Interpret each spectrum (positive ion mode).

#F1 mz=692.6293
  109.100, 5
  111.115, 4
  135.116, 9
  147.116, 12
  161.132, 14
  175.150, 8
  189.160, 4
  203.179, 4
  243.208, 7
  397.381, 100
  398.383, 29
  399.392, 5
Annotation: Ion formula C47H82NO2+; adduct and structure open. Class: Steroids and steroid derivatives. tR 9.0 min. CE 20.
Fragment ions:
397.381 C29H49+
243.208 C18H27+
203.179 C15H23+
175.150 C13H19+
161.132 C12H17+
147.116 C11H15+
135.116 C10H15+
109.100 C8H13+

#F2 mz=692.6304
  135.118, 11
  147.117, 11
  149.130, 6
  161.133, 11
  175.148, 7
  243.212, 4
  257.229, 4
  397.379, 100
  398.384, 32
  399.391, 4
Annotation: Ion formula C47H82NO2+; adduct and structure open. Class: Steroids and steroid derivatives. tR 9.0 min. CE 20.
Fragment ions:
397.379 C29H49+
257.229 C19H29+
243.212 C18H27+
175.148 C13H19+
161.133 C12H17+
147.117 C11H15+
135.118 C10H15+

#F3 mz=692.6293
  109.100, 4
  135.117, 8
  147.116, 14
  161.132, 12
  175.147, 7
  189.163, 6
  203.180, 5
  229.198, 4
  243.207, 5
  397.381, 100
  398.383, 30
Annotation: Ion formula C47H82NO2+; adduct and structure open. Class: Steroids and steroid derivatives. tR 8.9 min. CE 20.
Fragment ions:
397.381 C29H49+
203.180 C15H23+
189.163 C14H21+
175.147 C13H19+
161.132 C12H17+
147.116 C11H15+
135.117 C10H15+
109.100 C8H13+

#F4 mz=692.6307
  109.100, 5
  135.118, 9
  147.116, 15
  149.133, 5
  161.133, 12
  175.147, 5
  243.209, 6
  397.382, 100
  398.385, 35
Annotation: Ion formula C47H82NO2+; adduct and structure open. Class: Steroids and steroid derivatives. tR 9.0 min. CE 20.
Fragment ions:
397.382 C29H49+
243.209 C18H27+
175.147 C13H19+
161.133 C12H17+
149.133 C11H17+
147.116 C11H15+
135.118 C10H15+
109.100 C8H13+

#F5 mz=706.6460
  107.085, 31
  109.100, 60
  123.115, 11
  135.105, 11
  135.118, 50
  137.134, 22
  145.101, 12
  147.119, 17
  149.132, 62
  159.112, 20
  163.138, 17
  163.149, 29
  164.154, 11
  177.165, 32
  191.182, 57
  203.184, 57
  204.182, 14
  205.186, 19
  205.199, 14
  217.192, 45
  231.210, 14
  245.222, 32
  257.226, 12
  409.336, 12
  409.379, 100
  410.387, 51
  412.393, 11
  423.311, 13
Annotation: C48H84NO2+; most likely C48H80O2 as [M+NH4]+. No structure assigned. Class: Prenol lipids. tR 9.0 min. CE 20.
Structure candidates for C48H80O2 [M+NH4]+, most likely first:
CCCCCC=CCC=CCCCCCCCC(=O)OC1CCC2(C)C3=C(CCC2C1(C)C)C1(C)CCC(C(C)CCC=C(C)C)C1(C)CC3 21%
C=C(C)C1CCC2(C)CCC3(C)C(CCC4C5(C)CCC(OC(=O)CC=CCCCCCCCC=CCCCCC)C(C)(C)C5CCC43C)C12 18%
other 61%
Fragment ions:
409.379 C30H49+
257.226 C19H29+
231.210 C17H27+
177.165 C13H21+
163.149 C12H19+
149.132 C11H17+
145.101 C11H13+
135.118 C10H15+
109.100 C8H13+
107.085 C8H11+

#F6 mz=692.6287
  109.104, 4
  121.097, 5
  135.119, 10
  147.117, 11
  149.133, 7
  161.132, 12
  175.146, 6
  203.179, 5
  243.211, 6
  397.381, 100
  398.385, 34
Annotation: Ion formula C47H82NO2+; adduct and structure open. Class: Steroids and steroid derivatives. tR 8.9 min. CE 20.
Fragment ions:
397.381 C29H49+
243.211 C18H27+
203.179 C15H23+
161.132 C12H17+
149.133 C11H17+
147.117 C11H15+
135.119 C10H15+

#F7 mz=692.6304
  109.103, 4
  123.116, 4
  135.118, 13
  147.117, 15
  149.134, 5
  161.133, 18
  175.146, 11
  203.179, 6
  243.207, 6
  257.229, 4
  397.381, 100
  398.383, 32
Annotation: Ion formula C47H82NO2+; adduct and structure open. Class: Steroids and steroid derivatives. tR 9.0 min. CE 20.
Fragment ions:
397.381 C29H49+
257.229 C19H29+
203.179 C15H23+
175.146 C13H19+
161.133 C12H17+
149.134 C11H17+
147.117 C11H15+
135.118 C10H15+
123.116 C9H15+

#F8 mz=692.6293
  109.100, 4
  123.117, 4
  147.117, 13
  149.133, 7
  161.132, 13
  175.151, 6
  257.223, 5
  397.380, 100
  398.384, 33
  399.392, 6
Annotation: Ion formula C47H82NO2+; adduct and structure open. Class: Steroids and steroid derivatives. tR 9.0 min. CE 20.
Fragment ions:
397.380 C29H49+
161.132 C12H17+
149.133 C11H17+
147.117 C11H15+
123.117 C9H15+
109.100 C8H13+

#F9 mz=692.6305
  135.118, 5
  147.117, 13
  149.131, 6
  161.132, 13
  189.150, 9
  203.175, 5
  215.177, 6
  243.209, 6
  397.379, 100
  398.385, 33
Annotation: C47H82NO2+; most likely C47H78O2 as [M+NH4]+. No structure assigned. Class: Steroids and steroid derivatives. tR 9.0 min. CE 20.
Structure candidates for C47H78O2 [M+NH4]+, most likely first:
CCCCCC=CCC=CCC=CCCCCC(=O)OC1CCC2(C)C(=CCC3C2CCC2(C)C(C(C)CCC(CC)C(C)C)CCC32)C1 46%
other 54%
Fragment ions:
397.379 C29H49+
243.209 C18H27+
161.132 C12H17+
149.131 C11H17+
147.117 C11H15+
135.118 C10H15+

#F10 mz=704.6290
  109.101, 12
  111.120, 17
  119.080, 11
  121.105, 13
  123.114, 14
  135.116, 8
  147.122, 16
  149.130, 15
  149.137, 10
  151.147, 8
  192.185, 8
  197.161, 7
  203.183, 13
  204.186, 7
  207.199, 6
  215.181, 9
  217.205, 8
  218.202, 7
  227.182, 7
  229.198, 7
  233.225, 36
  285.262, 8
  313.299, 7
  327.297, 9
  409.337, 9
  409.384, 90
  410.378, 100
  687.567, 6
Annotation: Ion formula C48H82NO2+; adduct and structure open. Class: Steroids and steroid derivatives. tR 8.9 min. CE 20.
Fragment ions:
410.378 C29H48N+
409.384 C30H49+
233.225 C17H29+
229.198 C17H25+
215.181 C16H23+
151.147 C11H19+
135.116 C10H15+
109.101 C8H13+

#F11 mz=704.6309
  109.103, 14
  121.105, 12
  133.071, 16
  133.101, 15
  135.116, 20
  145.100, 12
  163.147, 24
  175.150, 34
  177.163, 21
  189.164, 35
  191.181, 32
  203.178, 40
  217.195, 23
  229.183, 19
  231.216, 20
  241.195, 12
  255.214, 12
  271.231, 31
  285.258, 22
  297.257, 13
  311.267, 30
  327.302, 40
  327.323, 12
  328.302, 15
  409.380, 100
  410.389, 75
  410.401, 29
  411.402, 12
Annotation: Ion formula C48H82NO2+; adduct and structure open. tR 8.8 min. CE 20.
Fragment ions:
410.401 C26H52NO2+
409.380 C30H49+
328.302 C23H38N+
327.323 C21H43O2+
327.302 C24H39+
297.257 C22H33+
285.258 C21H33+
241.195 C18H25+
217.195 C16H25+
203.178 C15H23+
191.181 C14H23+
189.164 C14H21+
177.163 C13H21+
163.147 C12H19+
145.100 C11H13+
135.116 C10H15+
133.101 C10H13+
109.103 C8H13+

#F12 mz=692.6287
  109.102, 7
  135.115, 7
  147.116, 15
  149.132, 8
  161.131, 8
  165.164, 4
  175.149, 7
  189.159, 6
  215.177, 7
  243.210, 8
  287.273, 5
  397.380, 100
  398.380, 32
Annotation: Ion formula C47H82NO2+; adduct and structure open. Class: Steroids and steroid derivatives. tR 8.9 min. CE 20.
Fragment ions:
398.380 C28H48N+
397.380 C29H49+
287.273 C21H35+
243.210 C18H27+
175.149 C13H19+
165.164 C12H21+
161.131 C12H17+
149.132 C11H17+
147.116 C11H15+
109.102 C8H13+

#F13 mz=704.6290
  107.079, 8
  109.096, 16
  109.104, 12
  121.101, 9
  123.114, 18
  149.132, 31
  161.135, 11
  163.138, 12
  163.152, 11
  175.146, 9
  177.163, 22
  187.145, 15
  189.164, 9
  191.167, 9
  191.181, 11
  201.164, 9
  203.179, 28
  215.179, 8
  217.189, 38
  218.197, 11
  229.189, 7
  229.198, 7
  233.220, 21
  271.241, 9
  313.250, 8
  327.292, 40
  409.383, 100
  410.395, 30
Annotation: Ion formula C48H82NO2+; adduct and structure open. tR 8.8 min. CE 20.
Fragment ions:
410.395 C26H52NO2+
409.383 C30H49+
313.250 C22H33O+
271.241 C20H31+
215.179 C16H23+
203.179 C15H23+
201.164 C15H21+
191.181 C14H23+
189.164 C14H21+
177.163 C13H21+
175.146 C13H19+
149.132 C11H17+
121.101 C9H13+

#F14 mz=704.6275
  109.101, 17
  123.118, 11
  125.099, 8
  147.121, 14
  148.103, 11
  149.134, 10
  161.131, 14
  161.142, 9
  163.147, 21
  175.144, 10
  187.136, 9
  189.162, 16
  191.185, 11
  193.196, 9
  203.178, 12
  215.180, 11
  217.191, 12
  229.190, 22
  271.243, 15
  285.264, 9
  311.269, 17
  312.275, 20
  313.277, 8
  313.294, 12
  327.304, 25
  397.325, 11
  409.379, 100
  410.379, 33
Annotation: Tentative composition C48H82NO2+. Class: Steroids and steroid derivatives. tR 8.8 min. CE 20.
Fragment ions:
410.379 C29H48N+
409.379 C30H49+
327.304 C24H39+
271.243 C20H31+
215.180 C16H23+
203.178 C15H23+
193.196 C14H25+
189.162 C14H21+
163.147 C12H19+
161.131 C12H17+
149.134 C11H17+
123.118 C9H15+
109.101 C8H13+

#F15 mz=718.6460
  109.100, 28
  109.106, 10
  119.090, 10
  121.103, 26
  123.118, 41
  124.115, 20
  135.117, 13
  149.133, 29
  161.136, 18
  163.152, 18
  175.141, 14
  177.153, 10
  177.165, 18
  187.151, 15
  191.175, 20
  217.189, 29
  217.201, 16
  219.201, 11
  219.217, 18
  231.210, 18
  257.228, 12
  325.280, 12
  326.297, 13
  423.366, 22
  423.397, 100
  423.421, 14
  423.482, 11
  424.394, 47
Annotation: Ion formula C49H84NO2+; adduct and structure open. Class: Steroids and steroid derivatives. tR 8.8 min. CE 20.
Fragment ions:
424.394 C30H50N+
423.421 C28H55O2+
423.397 C31H51+
423.366 C30H47O+
257.228 C19H29+
231.210 C17H27+
177.165 C13H21+
149.133 C11H17+
135.117 C10H15+
123.118 C9H15+
109.100 C8H13+

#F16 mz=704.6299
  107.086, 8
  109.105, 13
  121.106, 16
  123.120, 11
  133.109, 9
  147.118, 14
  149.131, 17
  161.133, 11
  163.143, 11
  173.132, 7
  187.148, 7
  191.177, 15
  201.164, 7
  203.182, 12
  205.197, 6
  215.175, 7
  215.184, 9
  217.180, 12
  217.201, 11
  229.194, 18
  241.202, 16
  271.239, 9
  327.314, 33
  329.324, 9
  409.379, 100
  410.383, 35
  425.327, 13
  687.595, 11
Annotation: Ion formula C48H82NO2+; adduct and structure open. Class: Steroids and steroid derivatives. tR 8.8 min. CE 20.
Fragment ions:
409.379 C30H49+
329.324 C24H41+
271.239 C20H31+
229.194 C17H25+
205.197 C15H25+
203.182 C15H23+
201.164 C15H21+
187.148 C14H19+
173.132 C13H17+
161.133 C12H17+
149.131 C11H17+
147.118 C11H15+
107.086 C8H11+

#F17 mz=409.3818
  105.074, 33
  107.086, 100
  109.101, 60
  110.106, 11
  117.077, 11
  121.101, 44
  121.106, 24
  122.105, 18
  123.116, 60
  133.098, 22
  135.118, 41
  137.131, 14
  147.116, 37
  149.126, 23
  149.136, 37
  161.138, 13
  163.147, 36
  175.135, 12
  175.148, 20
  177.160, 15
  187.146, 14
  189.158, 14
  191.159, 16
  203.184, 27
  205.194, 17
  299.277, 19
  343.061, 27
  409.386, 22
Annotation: Ion formula C30H49+; adduct and structure open. May be an in-source fragment. tR 9.0 min. CE 20.
Fragment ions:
409.386 precursor
205.194 C15H25+
175.148 C13H19+
163.147 C12H19+
147.116 C11H15+
137.131 C10H17+
135.118 C10H15+
123.116 C9H15+
121.101 C9H13+
109.101 C8H13+
107.086 C8H11+

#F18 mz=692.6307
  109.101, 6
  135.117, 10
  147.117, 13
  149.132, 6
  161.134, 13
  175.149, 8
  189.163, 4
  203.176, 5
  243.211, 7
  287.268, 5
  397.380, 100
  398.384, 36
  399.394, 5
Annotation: Ion formula C47H82NO2+; adduct and structure open. Class: Steroids and steroid derivatives. tR 9.0 min. CE 20.
Fragment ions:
397.380 C29H49+
243.211 C18H27+
189.163 C14H21+
175.149 C13H19+
161.134 C12H17+
149.132 C11H17+
147.117 C11H15+
135.117 C10H15+
109.101 C8H13+

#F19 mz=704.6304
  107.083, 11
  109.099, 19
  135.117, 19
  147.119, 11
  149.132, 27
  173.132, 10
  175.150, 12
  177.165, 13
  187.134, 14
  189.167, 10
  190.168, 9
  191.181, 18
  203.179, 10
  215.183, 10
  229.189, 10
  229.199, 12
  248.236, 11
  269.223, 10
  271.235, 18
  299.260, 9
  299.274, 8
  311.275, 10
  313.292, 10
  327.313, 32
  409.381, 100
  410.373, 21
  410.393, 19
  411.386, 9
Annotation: Ion formula C48H82NO2+; adduct and structure open. tR 8.8 min. CE 20.
Fragment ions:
409.381 C30H49+
313.292 C23H37+
311.275 C23H35+
299.274 C22H35+
248.236 C17H30N+
203.179 C15H23+
191.181 C14H23+
177.165 C13H21+
173.132 C13H17+
149.132 C11H17+
135.117 C10H15+
109.099 C8H13+

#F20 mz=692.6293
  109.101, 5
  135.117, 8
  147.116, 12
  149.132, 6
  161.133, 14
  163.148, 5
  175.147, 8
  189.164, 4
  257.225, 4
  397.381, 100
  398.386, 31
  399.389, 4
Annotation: Ion formula C47H82NO2+; adduct and structure open. Class: Steroids and steroid derivatives. tR 8.9 min. CE 20.
Fragment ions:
397.381 C29H49+
257.225 C19H29+
189.164 C14H21+
175.147 C13H19+
163.148 C12H19+
161.133 C12H17+
149.132 C11H17+
147.116 C11H15+
135.117 C10H15+
109.101 C8H13+

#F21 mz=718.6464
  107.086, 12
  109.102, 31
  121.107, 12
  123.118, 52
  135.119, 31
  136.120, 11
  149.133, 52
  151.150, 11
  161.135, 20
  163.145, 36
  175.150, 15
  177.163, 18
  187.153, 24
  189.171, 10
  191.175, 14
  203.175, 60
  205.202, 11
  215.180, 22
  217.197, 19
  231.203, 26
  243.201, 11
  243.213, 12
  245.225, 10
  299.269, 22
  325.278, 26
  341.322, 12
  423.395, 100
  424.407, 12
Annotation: Ion formula C49H84NO2+; adduct and structure open. Class: Steroids and steroid derivatives. tR 8.9 min. CE 20.
Fragment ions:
423.395 C31H51+
341.322 C25H41+
245.225 C18H29+
243.213 C18H27+
217.197 C16H25+
215.180 C16H23+
177.163 C13H21+
175.150 C13H19+
149.133 C11H17+
123.118 C9H15+
109.102 C8H13+
107.086 C8H11+

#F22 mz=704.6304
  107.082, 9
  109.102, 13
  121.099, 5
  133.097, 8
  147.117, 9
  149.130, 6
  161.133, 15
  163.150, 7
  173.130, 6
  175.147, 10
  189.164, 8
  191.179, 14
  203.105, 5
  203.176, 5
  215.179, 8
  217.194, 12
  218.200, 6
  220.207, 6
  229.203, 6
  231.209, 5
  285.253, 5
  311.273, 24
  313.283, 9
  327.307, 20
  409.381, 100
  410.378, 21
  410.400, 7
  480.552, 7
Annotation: Ion formula C48H82NO2+; adduct and structure open. tR 8.8 min. CE 20.
Fragment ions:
480.552 C33H70N+
410.400 C26H52NO2+
410.378 C29H48N+
409.381 C30H49+
327.307 C24H39+
311.273 C23H35+
231.209 C17H27+
220.207 C15H26N+
217.194 C16H25+
215.179 C16H23+
203.105 C13H15O2+
191.179 C14H23+
189.164 C14H21+
175.147 C13H19+
163.150 C12H19+
161.133 C12H17+
147.117 C11H15+
109.102 C8H13+

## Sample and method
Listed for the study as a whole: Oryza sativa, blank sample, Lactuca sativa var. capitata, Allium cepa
Acquired on: Waters Xevo G2 Q-Tof
Sample metadata: organism: Fragaria x ananassa; tissue: calyx
Project: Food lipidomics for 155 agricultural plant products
